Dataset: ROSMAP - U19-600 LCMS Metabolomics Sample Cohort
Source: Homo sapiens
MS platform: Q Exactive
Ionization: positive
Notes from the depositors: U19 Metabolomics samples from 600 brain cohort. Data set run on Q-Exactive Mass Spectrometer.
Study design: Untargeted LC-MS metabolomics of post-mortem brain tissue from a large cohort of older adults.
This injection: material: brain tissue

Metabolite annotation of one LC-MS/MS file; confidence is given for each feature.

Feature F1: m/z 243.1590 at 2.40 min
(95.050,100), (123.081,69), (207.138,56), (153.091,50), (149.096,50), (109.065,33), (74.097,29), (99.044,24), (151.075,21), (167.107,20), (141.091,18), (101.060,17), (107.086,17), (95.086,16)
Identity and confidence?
C13H23O4+; most likely C13H22O4 as [M+H]+. No structure assigned.
Fragment ions: 207.138: C13H19O2+ (2 H2O lost) | 167.107: C10H15O2+ (C3H8O2 lost) | 153.091: C9H13O2+ (C4H10O2 lost) | 149.096: C10H13O+ (C3H10O3 lost) | 141.091: C8H13O2+ | 123.081: C8H11O+ | 109.065: C7H9O+ | 107.086: C8H11+ | 101.060: C5H9O2+ | 99.044: C5H7O2+ | 95.086: C7H11+ | 95.050: C6H7O+

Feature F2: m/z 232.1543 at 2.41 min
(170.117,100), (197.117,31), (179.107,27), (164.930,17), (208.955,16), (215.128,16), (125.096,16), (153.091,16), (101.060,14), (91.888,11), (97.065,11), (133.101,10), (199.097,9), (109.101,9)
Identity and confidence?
Composition C11H22NO4+; not identified further.
Fragment ions: 215.128: C11H19O4+ (NH3 lost) | 197.117: C11H17O3+ (H2O + NH3 lost) | 179.107: C11H15O2+ (2 H2O + NH3 lost) | 170.117: C9H16NO2+ (C2H6O2 lost) | 153.091: C9H13O2+ (C2H9NO2 lost) | 133.101: C10H13+ (CH9NO4 lost) | 125.096: C8H13O+ | 109.101: C8H13+ | 101.060: C5H9O2+ | 97.065: C6H9O+

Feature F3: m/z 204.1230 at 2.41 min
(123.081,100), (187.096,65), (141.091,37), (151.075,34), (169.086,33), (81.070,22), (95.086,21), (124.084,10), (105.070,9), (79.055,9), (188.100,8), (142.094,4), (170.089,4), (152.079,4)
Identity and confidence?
Composition C9H18NO4+; not identified further.
Fragment ions: 187.096: C9H15O4+ (NH3 lost) | 169.086: C9H13O3+ (H2O + NH3 lost) | 151.075: C9H11O2+ (2 H2O + NH3 lost) | 141.091: C8H13O2+ (CH5NO2 lost) | 123.081: C8H11O+ (CH7NO3 lost) | 105.070: C8H9+ (CH9NO4 lost) | 95.086: C7H11+ | 81.070: C6H9+ | 79.055: C6H7+
